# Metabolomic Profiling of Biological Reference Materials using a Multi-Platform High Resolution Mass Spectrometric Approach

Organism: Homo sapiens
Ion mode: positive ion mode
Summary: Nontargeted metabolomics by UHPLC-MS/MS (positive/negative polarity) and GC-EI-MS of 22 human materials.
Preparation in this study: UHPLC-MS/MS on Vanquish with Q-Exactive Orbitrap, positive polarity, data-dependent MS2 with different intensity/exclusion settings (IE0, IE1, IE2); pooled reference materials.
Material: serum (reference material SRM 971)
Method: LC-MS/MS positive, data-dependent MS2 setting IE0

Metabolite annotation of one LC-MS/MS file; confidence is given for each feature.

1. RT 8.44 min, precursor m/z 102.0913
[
56.050; 0.05 "C3H6N+ (C2H6O lost)"
56.965; 0.14
57.070; 0.08 "C4H9+ (CH3NO lost)"
58.065; 0.10 "C3H8N+ (C2H4O lost)"
60.045; 0.21 "C2H6NO+ (C3H6 lost)"
60.951; 0.02
60.958; 0.06
60.987; 0.01
60.995; 0.01
61.040; 0.14
72.044; 0.02 "C3H6NO+ (C2H6 lost)"
72.081; 0.03 "C4H10N+ (CH2O lost)"
74.060; 0.05 "C3H8NO+ (C2H4 lost)"
74.096; 0.16 "C4H12N+ (CO lost)"
79.018; 0.05
84.081; 0.01
84.089; 0.01
85.028; 0.02
87.068; 0.47
88.023; 0.06
97.008; 0.19
102.091; 1.00 "precursor"
]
The ion is C5H12NO+.

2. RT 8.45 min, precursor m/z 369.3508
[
71.086; 0.05 "C5H11+"
81.070; 0.08 "C6H9+"
83.085; 0.08 "C6H11+"
95.086; 0.11 "C7H11+"
97.101; 0.07 "C7H13+"
109.101; 0.15 "C8H13+"
111.117; 0.06 "C8H15+"
121.101; 0.06 "C9H13+"
123.117; 0.08 "C9H15+"
135.117; 0.16 "C10H15+"
147.117; 0.26 "C11H15+"
149.133; 0.09 "C11H17+"
161.132; 0.27 "C12H17+"
175.148; 0.07 "C13H19+"
203.179; 0.07 "C15H23+"
215.179; 0.07 "C16H23+"
233.227; 0.05 "C17H29+"
243.211; 0.08 "C18H27+"
259.241; 0.08 "C19H31+"
273.257; 0.05 "C20H33+ (C7H12 lost)"
287.273; 0.05 "C21H35+ (C6H10 lost)"
369.351; 1.00 "precursor"
]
The ion is C27H45+. Class: Steroids and steroid derivatives.

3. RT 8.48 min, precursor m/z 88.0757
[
53.039; 0.06 "C4H5+ (H2O + NH3 lost)"
56.050; 0.03
56.965; 0.06
61.029; 0.03
70.065; 1.00 "C4H8N+ (H2O lost)"
71.049; 0.11 "C4H7O+ (NH3 lost)"
72.998; 0.06
88.076; 0.71 "precursor"
]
Likely formula C4H9NO ([M+H]+, ion C4H10NO+).
Ranked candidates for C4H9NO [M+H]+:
- 3-iminobutan-2-ol, CC(=N)C(C)O 10%
- 4-iminobutan-2-ol, CC(O)CC=N 8%
- 4-iminobutan-1-ol, N=CCCCO 5%
- other 77%

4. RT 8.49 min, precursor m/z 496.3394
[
60.081; 0.02
86.097; 0.06 "C5H12N+"
104.107; 0.68 "C5H14NO+"
184.073; 1.00 "C5H15NO4P+"
478.328; 0.09 "C24H49NO6P+ (H2O lost)"
496.340; 0.29 "precursor"
]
LPC 16:0, C24H50NO7P, [M+H]+; lysophosphatidylcholine by its class-specific fragments. The spectrum gives chain length, not branching or attachment site.

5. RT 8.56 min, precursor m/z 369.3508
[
57.070; 0.05 "C4H9+"
81.070; 0.11 "C6H9+"
83.085; 0.08 "C6H11+"
95.085; 0.14 "C7H11+"
109.101; 0.14 "C8H13+"
111.117; 0.06 "C8H15+"
121.101; 0.06 "C9H13+"
123.117; 0.10 "C9H15+"
135.117; 0.19 "C10H15+"
147.117; 0.29 "C11H15+"
149.132; 0.09 "C11H17+"
161.132; 0.25 "C12H17+"
175.148; 0.13 "C13H19+"
189.163; 0.08 "C14H21+"
203.179; 0.08 "C15H23+"
215.179; 0.11 "C16H23+"
233.226; 0.06 "C17H29+"
243.211; 0.11 "C18H27+"
257.227; 0.05 "C19H29+"
259.242; 0.07 "C19H31+"
287.273; 0.07 "C21H35+ (C6H10 lost)"
369.351; 1.00 "precursor"
]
The ion is C27H45+. Class: Steroids and steroid derivatives.

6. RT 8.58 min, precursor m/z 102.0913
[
56.050; 0.03 "C3H6N+ (C2H6O lost)"
56.965; 0.16
57.070; 0.03 "C4H9+ (CH3NO lost)"
58.065; 0.11 "C3H8N+ (C2H4O lost)"
60.045; 0.22 "C2H6NO+ (C3H6 lost)"
60.958; 0.06
60.996; 0.02
61.040; 0.15
72.045; 0.03 "C3H6NO+ (C2H6 lost)"
72.081; 0.03 "C4H10N+ (CH2O lost)"
74.060; 0.06 "C3H8NO+ (C2H4 lost)"
74.096; 0.17 "C4H12N+ (CO lost)"
78.997; 0.04
79.018; 0.02
84.045; 0.02
84.089; 0.02
85.028; 0.05
87.068; 0.55
88.023; 0.07
95.017; 0.02
97.008; 0.23
102.091; 1.00 "precursor"
]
The ion is C5H12NO+.

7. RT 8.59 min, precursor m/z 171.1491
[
55.054; 0.02 "C4H7+"
72.044; 0.28 "C3H6NO+ (C6H13N lost)"
83.085; 0.06 "C6H11+ (C3H8N2O lost)"
89.071; 0.48 "C3H9N2O+ (C6H10 lost)"
130.008; 0.01
148.018; 0.02
171.149; 1.00 "precursor"
]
Likely formula C9H18N2O ([M+H]+, ion C9H19N2O+).
Ranked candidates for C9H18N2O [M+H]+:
- 3-Cyclohexyl-1,1-dimethylurea, CN(C)C(=O)NC1CCCCC1 28%
- other 72%

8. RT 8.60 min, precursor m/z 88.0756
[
53.039; 0.06 "C4H5+ (H2O + NH3 lost)"
56.050; 0.02
56.965; 0.04
70.065; 1.00 "C4H8N+ (H2O lost)"
71.049; 0.13 "C4H7O+ (NH3 lost)"
72.998; 0.09
88.076; 0.81 "precursor"
]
The ion is C4H10NO+.

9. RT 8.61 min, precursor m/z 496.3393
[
60.081; 0.02
86.096; 0.07 "C5H12N+"
104.107; 0.69 "C5H14NO+"
184.073; 1.00 "C5H15NO4P+"
478.330; 0.09 "C24H49NO6P+ (H2O lost)"
496.339; 0.30 "precursor"
]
Fragments are those of a lysophosphatidylcholine. Mass fits LPC 16:0, C24H50NO7P, as [M+H]+. The spectrum gives chain length, not branching or attachment site.

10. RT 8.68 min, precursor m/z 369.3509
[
81.070; 0.11 "C6H9+"
83.086; 0.05 "C6H11+"
95.085; 0.13 "C7H11+"
109.101; 0.15 "C8H13+"
121.101; 0.06 "C9H13+"
123.117; 0.06 "C9H15+"
133.101; 0.06 "C10H13+"
135.117; 0.20 "C10H15+"
147.117; 0.26 "C11H15+"
149.132; 0.08 "C11H17+"
161.132; 0.26 "C12H17+"
175.149; 0.10 "C13H19+"
203.179; 0.06 "C15H23+"
215.180; 0.07 "C16H23+"
229.195; 0.06 "C17H25+"
233.227; 0.07 "C17H29+"
243.211; 0.07 "C18H27+"
247.241; 0.06
257.226; 0.06 "C19H29+"
259.242; 0.06 "C19H31+"
287.273; 0.06 "C21H35+ (C6H10 lost)"
369.351; 1.00 "precursor"
]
The ion is C27H45+. Class: Steroids and steroid derivatives.

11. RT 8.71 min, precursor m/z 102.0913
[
56.050; 0.02
56.058; 0.02
56.965; 0.19
57.070; 0.05 "C4H9+ (CH3NO lost)"
58.065; 0.09 "C3H8N+ (C2H4O lost)"
60.045; 0.18 "C2H6NO+ (C3H6 lost)"
60.958; 0.05
61.040; 0.18
72.044; 0.03 "C3H6NO+ (C2H6 lost)"
72.081; 0.03 "C4H10N+ (CH2O lost)"
74.060; 0.06 "C3H8NO+ (C2H4 lost)"
74.096; 0.23 "C4H12N+ (CO lost)"
78.997; 0.02
79.018; 0.06
84.045; 0.04
85.028; 0.05
85.065; 0.02
87.068; 0.56
88.023; 0.07
88.028; 0.02
97.008; 0.21
102.091; 1.00 "precursor"
]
The ion is C5H12NO+.

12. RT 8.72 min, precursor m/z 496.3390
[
86.096; 0.05 "C5H12N+"
104.107; 0.72 "C5H14NO+"
184.073; 1.00 "C5H15NO4P+"
313.273; 0.03
478.329; 0.09 "C24H49NO6P+ (H2O lost)"
496.340; 0.31 "precursor"
]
Fragments are those of a lysophosphatidylcholine. Mass fits LPC 16:0, C24H50NO7P, as [M+H]+. Branching and the place of the chain on the backbone are not determined.

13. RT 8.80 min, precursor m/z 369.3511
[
57.070; 0.06 "C4H9+"
71.086; 0.08 "C5H11+"
81.070; 0.09 "C6H9+"
83.086; 0.09 "C6H11+"
95.086; 0.13 "C7H11+"
97.101; 0.07 "C7H13+"
109.101; 0.14 "C8H13+"
123.117; 0.08 "C9H15+"
135.117; 0.20 "C10H15+"
147.117; 0.32 "C11H15+"
149.132; 0.08 "C11H17+"
161.132; 0.27 "C12H17+"
175.148; 0.10 "C13H19+"
184.073; 0.06
189.164; 0.08 "C14H21+"
203.179; 0.06 "C15H23+"
215.179; 0.08 "C16H23+"
233.226; 0.08 "C17H29+"
243.210; 0.06 "C18H27+"
259.242; 0.09 "C19H31+"
287.272; 0.06 "C21H35+ (C6H10 lost)"
369.351; 1.00 "precursor"
]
The ion is C27H45+. Class: Steroids and steroid derivatives.

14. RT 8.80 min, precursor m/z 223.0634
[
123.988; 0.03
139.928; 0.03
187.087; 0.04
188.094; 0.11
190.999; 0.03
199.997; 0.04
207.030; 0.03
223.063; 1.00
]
Not annotated.

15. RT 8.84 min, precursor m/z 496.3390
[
86.096; 0.08 "C5H12N+"
104.107; 0.66 "C5H14NO+"
184.073; 1.00 "C5H15NO4P+"
478.326; 0.10
496.339; 0.32 "precursor"
]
lysophosphatidylcholine; LPC 16:0; C24H50NO7P; [M+H]+. Branching and the place of the chain on the backbone are not determined.

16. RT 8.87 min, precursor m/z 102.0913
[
56.050; 0.03 "C3H6N+ (C2H6O lost)"
56.965; 0.24
57.070; 0.03 "C4H9+ (CH3NO lost)"
58.065; 0.11 "C3H8N+ (C2H4O lost)"
60.045; 0.20 "C2H6NO+ (C3H6 lost)"
60.958; 0.05
61.040; 0.18
72.044; 0.02
72.081; 0.03 "C4H10N+ (CH2O lost)"
74.060; 0.06 "C3H8NO+ (C2H4 lost)"
74.096; 0.23 "C4H12N+ (CO lost)"
78.997; 0.02
79.018; 0.03
84.045; 0.03
84.089; 0.03
85.028; 0.05
87.068; 0.50
88.023; 0.06
88.994; 0.01
91.001; 0.02
97.008; 0.24
102.091; 1.00 "precursor"
]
The ion is C5H12NO+.

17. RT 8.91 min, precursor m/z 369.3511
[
81.070; 0.07 "C6H9+"
83.085; 0.07 "C6H11+"
95.086; 0.13 "C7H11+"
97.101; 0.05 "C7H13+"
109.101; 0.14 "C8H13+"
121.101; 0.06 "C9H13+"
123.117; 0.08 "C9H15+"
135.117; 0.18 "C10H15+"
147.117; 0.28 "C11H15+"
149.133; 0.09 "C11H17+"
161.132; 0.24 "C12H17+"
175.148; 0.08 "C13H19+"
189.164; 0.06 "C14H21+"
215.179; 0.09 "C16H23+"
217.195; 0.05 "C16H25+"
229.195; 0.05 "C17H25+"
233.226; 0.08 "C17H29+"
243.211; 0.08 "C18H27+"
257.226; 0.06 "C19H29+"
259.242; 0.07 "C19H31+"
287.273; 0.05 "C21H35+ (C6H10 lost)"
369.351; 1.00 "precursor"
]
The ion is C27H45+. Class: Steroids and steroid derivatives.

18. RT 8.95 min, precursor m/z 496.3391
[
86.096; 0.05 "C5H12N+"
104.107; 0.69 "C5H14NO+"
184.073; 1.00 "C5H15NO4P+"
478.326; 0.08
496.339; 0.24 "precursor"
]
[M+H]+ of LPC 16:0, C24H50NO7P (rule-based lipid annotation).

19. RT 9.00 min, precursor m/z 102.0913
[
56.050; 0.03 "C3H6N+ (C2H6O lost)"
56.965; 0.21
57.070; 0.02 "C4H9+ (CH3NO lost)"
58.065; 0.09 "C3H8N+ (C2H4O lost)"
60.045; 0.14 "C2H6NO+ (C3H6 lost)"
60.958; 0.07
61.040; 0.14
72.044; 0.02 "C3H6NO+ (C2H6 lost)"
72.081; 0.02 "C4H10N+ (CH2O lost)"
74.060; 0.14 "C3H8NO+ (C2H4 lost)"
74.096; 0.20 "C4H12N+ (CO lost)"
78.997; 0.01
79.018; 0.05
84.044; 0.02
84.089; 0.02
85.028; 0.04
87.068; 0.44
88.023; 0.10
97.008; 0.17
97.028; 0.01
100.006; 0.01
102.091; 1.00 "precursor"
]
The ion is C5H12NO+.

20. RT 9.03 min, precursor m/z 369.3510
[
57.070; 0.06 "C4H9+"
81.070; 0.08 "C6H9+"
83.085; 0.08 "C6H11+"
95.085; 0.13 "C7H11+"
97.101; 0.09 "C7H13+"
109.101; 0.19 "C8H13+"
111.117; 0.07 "C8H15+"
121.101; 0.05 "C9H13+"
123.117; 0.08 "C9H15+"
133.101; 0.06 "C10H13+"
135.117; 0.19 "C10H15+"
147.117; 0.25 "C11H15+"
149.133; 0.08 "C11H17+"
161.133; 0.24 "C12H17+"
175.148; 0.13 "C13H19+"
189.163; 0.07 "C14H21+"
203.180; 0.07 "C15H23+"
215.179; 0.09 "C16H23+"
243.211; 0.09 "C18H27+"
259.242; 0.05 "C19H31+"
287.273; 0.05 "C21H35+ (C6H10 lost)"
369.351; 1.00 "precursor"
]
The ion is C27H45+. Class: Steroids and steroid derivatives.

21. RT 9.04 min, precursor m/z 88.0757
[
53.039; 0.06 "C4H5+ (H2O + NH3 lost)"
56.050; 0.03
56.965; 0.04
70.065; 1.00 "C4H8N+ (H2O lost)"
71.049; 0.12 "C4H7O+ (NH3 lost)"
72.998; 0.05
88.076; 0.81 "precursor"
]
Likely formula C4H9NO ([M+H]+, ion C4H10NO+).
Ranked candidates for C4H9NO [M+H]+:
- 3-iminobutan-2-ol, CC(=N)C(C)O 10%
- 4-iminobutan-2-ol, CC(O)CC=N 8%
- 4-iminobutan-1-ol, N=CCCCO 5%
- other 77%

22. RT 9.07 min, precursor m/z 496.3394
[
86.096; 0.08 "C5H12N+"
104.107; 0.67 "C5H14NO+"
184.073; 1.00 "C5H15NO4P+"
437.942; 0.02
478.330; 0.11 "C24H49NO6P+ (H2O lost)"
496.339; 0.31 "precursor"
]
LPC 16:0, C24H50NO7P, [M+H]+; lysophosphatidylcholine by its class-specific fragments. Branching and the place of the chain on the backbone are not determined.

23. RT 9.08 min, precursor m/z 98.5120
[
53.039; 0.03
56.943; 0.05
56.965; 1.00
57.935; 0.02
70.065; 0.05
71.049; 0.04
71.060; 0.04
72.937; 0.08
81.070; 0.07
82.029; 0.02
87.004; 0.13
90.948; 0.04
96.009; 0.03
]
Not annotated.

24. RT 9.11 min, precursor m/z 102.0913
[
56.050; 0.03 "C3H6N+ (C2H6O lost)"
56.058; 0.01
56.965; 0.29
57.070; 0.02
58.065; 0.11 "C3H8N+ (C2H4O lost)"
60.045; 0.17 "C2H6NO+ (C3H6 lost)"
60.958; 0.07
60.996; 0.02
61.040; 0.18
72.045; 0.04 "C3H6NO+ (C2H6 lost)"
72.081; 0.04 "C4H10N+ (CH2O lost)"
74.060; 0.10 "C3H8NO+ (C2H4 lost)"
74.096; 0.24 "C4H12N+ (CO lost)"
78.997; 0.02
79.018; 0.11
84.044; 0.03
84.089; 0.02
85.028; 0.05
87.068; 0.55
88.023; 0.10
97.008; 0.23
102.091; 1.00 "precursor"
]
The ion is C5H12NO+.

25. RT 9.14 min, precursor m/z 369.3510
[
57.070; 0.05 "C4H9+"
71.086; 0.07 "C5H11+"
81.070; 0.09 "C6H9+"
83.085; 0.08 "C6H11+"
95.086; 0.13 "C7H11+"
97.101; 0.06 "C7H13+"
109.101; 0.13 "C8H13+"
123.117; 0.07 "C9H15+"
133.101; 0.05 "C10H13+"
135.117; 0.17 "C10H15+"
147.117; 0.34 "C11H15+"
149.132; 0.09 "C11H17+"
161.132; 0.24 "C12H17+"
175.148; 0.11 "C13H19+"
184.074; 0.06
189.164; 0.08 "C14H21+"
215.179; 0.09 "C16H23+"
243.211; 0.09 "C18H27+"
257.226; 0.06 "C19H29+"
259.241; 0.05 "C19H31+"
287.274; 0.07 "C21H35+ (C6H10 lost)"
369.351; 1.00 "precursor"
]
The ion is C27H45+. Class: Steroids and steroid derivatives.
